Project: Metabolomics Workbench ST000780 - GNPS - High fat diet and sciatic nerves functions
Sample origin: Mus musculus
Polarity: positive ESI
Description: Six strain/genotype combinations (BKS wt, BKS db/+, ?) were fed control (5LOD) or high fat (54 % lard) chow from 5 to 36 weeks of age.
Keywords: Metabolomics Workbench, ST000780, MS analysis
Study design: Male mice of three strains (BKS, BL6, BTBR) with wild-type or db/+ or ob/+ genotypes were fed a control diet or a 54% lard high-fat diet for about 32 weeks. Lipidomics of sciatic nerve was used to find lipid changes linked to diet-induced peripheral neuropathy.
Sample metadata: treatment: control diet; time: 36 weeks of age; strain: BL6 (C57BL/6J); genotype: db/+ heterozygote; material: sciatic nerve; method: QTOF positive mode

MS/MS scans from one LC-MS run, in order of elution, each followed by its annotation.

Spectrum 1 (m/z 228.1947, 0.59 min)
228.1955;100 = C13H26NO2+ precursor
211.1694;38 = C13H23O2+ (loss of NH3)
193.1577;38 = C13H21O+ (loss of H2O + NH3)
175.1470;50 = C13H19+ (loss of 2 H2O + NH3)
155.1088;6
151.1473;11 = C11H19+ (loss of C2H7NO2)
149.1344;7
147.1156;8
141.0904;4 = C8H13O2+ (loss of C5H13N)
137.0913;4
135.1147;4
133.0994;10
129.0931;5
123.1148;4
119.0824;9
111.0804;6 = C7H11O+
109.1019;27 = C8H13+
107.0849;6 = C8H11+
105.0680;5
97.1017;6 = C7H13+
95.0858;38 = C7H11+
93.0706;5 = C7H9+
83.0867;14 = C6H11+
81.0710;25 = C6H9+
79.0526;6
69.0722;11
67.0548;25 = C5H7+
55.0562;21
Which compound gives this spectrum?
Ion formula C13H26NO2+; adduct and structure open. Likely class: Fatty Acyls. Confidence 1.00.

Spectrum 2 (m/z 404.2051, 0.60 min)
404.2058;19 = C22H30NO6+ precursor
387.1795;100 = C22H27O6+ (loss of NH3)
369.2690;5
369.1715;5 = C22H25O5+ (loss of H2O + NH3)
267.1225;18 = C14H19O5+
147.0642;7 = C6H11O4+
129.0540;5 = C6H9O3+
121.0640;29 = C8H9O+
105.0697;38 = C8H9+
93.0700;5 = C7H9+
69.0346;4
Identity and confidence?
Ion C22H30NO6+, likely [M+NH4]+ of C22H26O6; structure open. Confidence 0.99.
Candidates for C22H26O6 [M+NH4]+, with the chance of each: Cc1ccc(C2OC3COC(c4ccc(C)cc4)OC3C(C(O)CO)O2)cc1 (0.47); Cc1cccc(C2OC3COC(c4cccc(C)c4)OC3C(C(O)CO)O2)c1 (0.06); Cc1ccccc1C1OC2COC(c3ccccc3C)OC2C(C(O)CO)O1 (0.05); Cc1ccc(C2OCC(C3OC(c4ccc(C)cc4)OC3C(O)CO)O2)cc1 (0.04); other (0.38)

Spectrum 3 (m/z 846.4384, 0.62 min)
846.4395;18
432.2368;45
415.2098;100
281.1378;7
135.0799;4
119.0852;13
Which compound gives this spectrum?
Unassigned.

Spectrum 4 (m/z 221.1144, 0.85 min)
221.1173;100 = C13H17O3+ precursor
193.1221;14 = C12H17O2+ (loss of CO)
191.1013;1
179.1032;2
175.1111;4 = C12H15O+ (loss of CH2O2)
165.0910;1 = C10H13O2+ (loss of C3H4O)
165.0544;16 = C9H9O3+ (loss of C4H8)
161.0310;3
160.9909;1
151.1100;4
147.1226;1
143.0568;1
137.0955;1 = C9H13O+ (loss of C4H4O2)
137.0598;29 = C8H9O2+ (loss of C5H8O)
135.0790;2
133.1010;2 = C10H13+ (loss of C3H4O3)
125.0711;1
125.0589;4 = C7H9O2+ (loss of C6H8O)
123.0813;1
123.0445;2 = C7H7O2+ (loss of C6H10O)
119.0532;1
118.9868;2
111.0435;2 = C6H7O2+
109.0314;1
95.0501;4 = C6H7O+
81.0712;1
77.0380;1 = C6H5+
57.0714;5
What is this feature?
Ion formula C13H17O3+; adduct and structure open. Confidence 1.00.

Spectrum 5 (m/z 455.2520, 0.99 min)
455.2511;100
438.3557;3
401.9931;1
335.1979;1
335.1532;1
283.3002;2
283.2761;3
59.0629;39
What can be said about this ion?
No confident match or formula.

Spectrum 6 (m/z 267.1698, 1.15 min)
267.1682;26
211.1072;23
155.0452;25
98.9848;100 = H4O4P+
Which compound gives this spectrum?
Best structure, with high confidence: Tributyl phosphate, CCCCOP(=O)(OCCCC)OCCCC (C12H27O4P, [M+H]+). Confidence 0.92.
Candidates for C12H27O4P [M+H]+, with the chance of each: Tributyl phosphate, CCCCOP(=O)(OCCCC)OCCCC (0.92); other (0.08)

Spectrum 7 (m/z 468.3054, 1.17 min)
468.3067;100 = C22H47NO7P+ precursor
451.3588;6
450.3002;7 = C22H45NO6P+ (loss of H2O)
364.0087;1
285.2469;1
283.1789;5
274.2742;14 = C16H36NO2+
184.0718;31 = C9H12O4+•
133.0816;1
125.0010;3 = C2H6O4P+
104.1076;6 = C5H14NO+
100.1123;4 = C6H14N+
86.0968;2 = C5H12N+
What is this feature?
LPC 14:0, C22H46NO7P, [M+H]+; lysophosphatidylcholine by its class-specific fragments.

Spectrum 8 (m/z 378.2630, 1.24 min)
378.2603;35 = C22H36NO4+ precursor
361.2236;6
343.2990;5
279.0898;20
263.1976;4
257.9673;9
256.9621;13
214.9535;4
201.0499;3
100.1124;100 = C6H14N+
98.9763;4
83.0854;11 = C6H11+
Identity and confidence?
Ion C22H36NO4+, likely [M+H]+ of C22H35NO4; structure open. Likely class: Benzene and substituted derivatives. Confidence 0.93.

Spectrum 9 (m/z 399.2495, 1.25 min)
399.2474;100 = C18H40O7P+ precursor
340.2564;16
339.2557;3
338.9676;4
299.1604;70 = C12H28O6P+ (piece *OP(=O)(OCCOCCCC)OCCOCCCC)
265.1312;3
243.0976;2
238.2233;4
225.0861;2
199.0721;47 = C6H16O5P+
144.1013;4
143.0108;4 = C2H8O5P+
101.0963;7 = C6H13O+ (piece *CCOCCCC)
98.9857;2
86.0328;9
85.0296;37 = C4H5O2+
83.0871;3
60.0828;4
57.0722;5
55.0562;2
Annotation?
Best structure, with high confidence: Tri(butoxyethyl)phosphate, CCCCOCCOP(=O)(OCCOCCCC)OCCOCCCC (C18H39O7P, [M+H]+). Confidence 0.95.
Candidates for C18H39O7P [M+H]+, with the chance of each: Tri(butoxyethyl)phosphate, CCCCOCCOP(=O)(OCCOCCCC)OCCOCCCC (0.95); other (0.05)

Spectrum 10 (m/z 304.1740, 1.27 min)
304.1742;22 = C14H26NO6+ precursor
287.1675;4
287.1469;15 = C14H23O6+ (loss of NH3)
212.2338;3
135.0802;8 = C9H11O+
113.0599;100 = C6H9O2+
107.0481;3
69.0349;7
What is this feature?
Ion formula C14H26NO6+; adduct and structure open. Likely class: Carboxylic acids and derivatives. Confidence 1.00.

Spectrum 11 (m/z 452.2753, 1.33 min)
452.2780;100 = C21H43NO7P+ precursor
435.3469;5
434.2649;23 = C21H41NO6P+ (loss of H2O)
391.2166;6
311.2577;67 = C19H35O3+
280.2591;7
239.1461;8
219.1776;7
177.1108;2
174.1552;9
156.1337;2
Best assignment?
Level 3: LPE 16:1 | C21H42NO7P | [M+H]+.

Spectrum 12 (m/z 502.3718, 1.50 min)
502.3719;100 = C27H52NO7+ precursor
485.3447;69 = C27H49O7+ (loss of NH3)
361.2735;6
359.2046;28 = C18H31O7+
335.2562;3
291.2319;12
247.2057;6 = C17H27O+
209.1155;3
177.1123;4
165.0902;7 = C10H13O2+
147.0801;2
133.0853;6
121.0652;5 = C8H9O+
89.0606;4
Which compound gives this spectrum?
Ion C27H52NO7+, likely [M+NH4]+ of C27H48O7; structure open. Likely class: Benzene and substituted derivatives. Confidence 0.90.
Candidates for C27H48O7 [M+NH4]+, with the chance of each: CCCCCCC(C)(C)c1ccc(OCCOCCOCCOCCOCCOCCO)cc1 (0.13); CCCCCCCCCc1ccc(OCCOCCOCCOCCOCCOCCO)cc1 (0.12); other (0.75)

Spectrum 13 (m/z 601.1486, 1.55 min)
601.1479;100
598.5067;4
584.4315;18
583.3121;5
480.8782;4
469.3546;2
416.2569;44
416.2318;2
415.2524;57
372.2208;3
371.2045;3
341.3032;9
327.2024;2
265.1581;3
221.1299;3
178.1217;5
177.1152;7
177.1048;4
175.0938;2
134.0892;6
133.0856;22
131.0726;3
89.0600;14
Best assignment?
No confident match or formula.

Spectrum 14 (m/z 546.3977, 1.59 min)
546.3967;100 = C29H56NO8+ precursor
529.3706;44 = C29H53O8+ (loss of NH3)
528.3452;1
403.2296;10
335.2539;2
291.2303;9 = C19H31O2+
247.2047;5 = C17H27O+
209.1156;1
184.0716;5
177.1115;3
165.0915;3 = C10H13O2+
133.0856;5
121.0649;2 = C8H9O+
89.0601;3
Identity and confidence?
Ion C29H56NO8+, likely [M+NH4]+ of C29H52O8; structure open. Likely class: Benzene and substituted derivatives. Confidence 0.99.
Candidates for C29H52O8 [M+NH4]+, with the chance of each: CCCCCCC(C)(C)c1ccc(OCCOCCOCCOCCOCCOCCOCCO)cc1 (0.31); CCCCCCCCCc1ccc(OCCOCCOCCOCCOCCOCCOCCO)cc1 (0.15); CCC(C)CCC(CC)c1ccc(OCCOCCOCCOCCOCCOCCOCCO)cc1 (0.05); CC(C)CCCCCCc1ccc(OCCOCCOCCOCCOCCOCCOCCO)cc1 (0.04); other (0.45)

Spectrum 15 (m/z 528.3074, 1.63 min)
528.3098;97 = C27H47NO7P+ precursor
510.2921;12
423.2727;5
387.2879;100 = C25H39O3+
Which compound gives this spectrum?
lysophosphatidylethanolamine; LPE 22:5; C27H46NO7P; [M+H]+. Double-bond position and branching are not determined.

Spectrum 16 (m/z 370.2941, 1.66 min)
370.2944;55 = C21H40NO4+ precursor
353.2655;23
335.2911;3
227.1275;100 = C12H19O4+
165.0900;21 = C10H13O2+
139.0759;3
133.0858;4
121.0644;21 = C8H9O+
89.0610;4
85.1011;4
71.0880;7
Annotation?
Ion C21H40NO4+, likely [M+NH4]+ of C21H36O4; structure open. Confidence 0.99.
Candidates for C21H36O4 [M+NH4]+, with the chance of each: CCCCCCC(C)(C)c1ccc(OCCOCCOCCO)cc1 (0.43); 2-[2-[2-(4-nonylphenoxy)ethoxy]ethoxy]ethanol, CCCCCCCCCc1ccc(OCCOCCOCCO)cc1 (0.03); other (0.54)

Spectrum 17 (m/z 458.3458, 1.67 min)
458.3455;98 = C25H48NO6+ precursor
441.3197;100 = C25H45O6+ (loss of NH3)
400.3400;24 = C23H46NO4+ (loss of C2H2O2)
315.1796;61 = C16H27O6+
291.2323;9
247.2057;6 = C17H27O+
209.1177;6 = C12H17O3+
177.1127;3
165.0906;9 = C10H13O2+
133.0857;10
121.0654;10 = C8H9O+
89.0607;4
What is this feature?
Ion formula C25H48NO6+; adduct and structure open. Likely class: Benzene and substituted derivatives. Confidence 0.99.

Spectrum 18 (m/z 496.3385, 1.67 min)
496.3370;100 = C24H51NO7P+ precursor
494.7554;2
478.3276;19 = C24H49NO6P+ (loss of H2O)
313.2734;3 = C19H37O3+
184.0736;50 = C5H15NO4P+
124.9996;3 = C2H6O4P+
104.1081;11 = C5H14NO+
86.0977;3 = C5H12N+
What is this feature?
Level 3: LPC 16:0 | C24H50NO7P | [M+H]+.

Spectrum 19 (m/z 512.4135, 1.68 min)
512.4119;100 = C26H58NO8+ precursor
495.3856;11 = C26H55O8+ (loss of NH3)
327.2007;55 = C14H31O8+
283.1761;2 = C12H27O7+
239.1487;2
221.1390;2
177.1109;6 = C8H17O4+
133.0863;13 = C6H13O3+
89.0605;7 = C4H9O2+
Which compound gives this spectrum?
Ion C26H58NO8+, likely [M+NH4]+ of C26H54O8; structure open. Likely class: Organooxygen compounds. Confidence 0.97.
Candidates for C26H54O8 [M+NH4]+, with the chance of each: Dodecylheptaglycol, CCCCCCCCCCCCOCCOCCOCCOCCOCCOCCOCCO (0.18); CCCCCCCCCCC(C)OCCOCCOCCOCCOCCOCCOCCO (in silico) (0.07); CCCCCCCC(CCCC)OCCOCCOCCOCCOCCOCCOCCO (0.06); other (0.69)

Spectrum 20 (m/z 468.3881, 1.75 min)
468.3864;100 = C24H54NO7+ precursor
451.3588;30
283.1744;83 = C12H27O7+
239.1464;3
195.1230;3
177.1119;9
133.0860;19
89.0609;12
Identity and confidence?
Ion C24H54NO7+, likely [M+NH4]+ of C24H50O7; structure open. Likely class: Organooxygen compounds. Confidence 0.98.
Candidates for C24H50O7 [M+NH4]+, with the chance of each: Hexaethylene glycol monododecyl ether, CCCCCCCCCCCCOCCOCCOCCOCCOCCOCCO (0.45); CCCCCCCCCCC(C)OCCOCCOCCOCCOCCOCCO (in silico) (0.04); CCCCCCCC(CCCC)OCCOCCOCCOCCOCCOCCO (0.03); other (0.48)

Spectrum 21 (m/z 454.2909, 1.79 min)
454.2924;100 = C21H45NO7P+ precursor
436.2839;27 = C21H43NO6P+ (loss of H2O)
393.2407;8 = C19H38O6P+ (loss of C2H7NO)
313.2739;87 = C19H37O3+
282.2809;6 = C18H36NO+
Best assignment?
Fragments are those of a lysophosphatidylethanolamine. Mass fits LPE 16:0, C21H44NO7P, as [M+H]+.

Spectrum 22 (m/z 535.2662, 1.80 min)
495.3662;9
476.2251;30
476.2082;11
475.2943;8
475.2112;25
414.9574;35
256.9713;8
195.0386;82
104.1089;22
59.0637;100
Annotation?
Unknown.
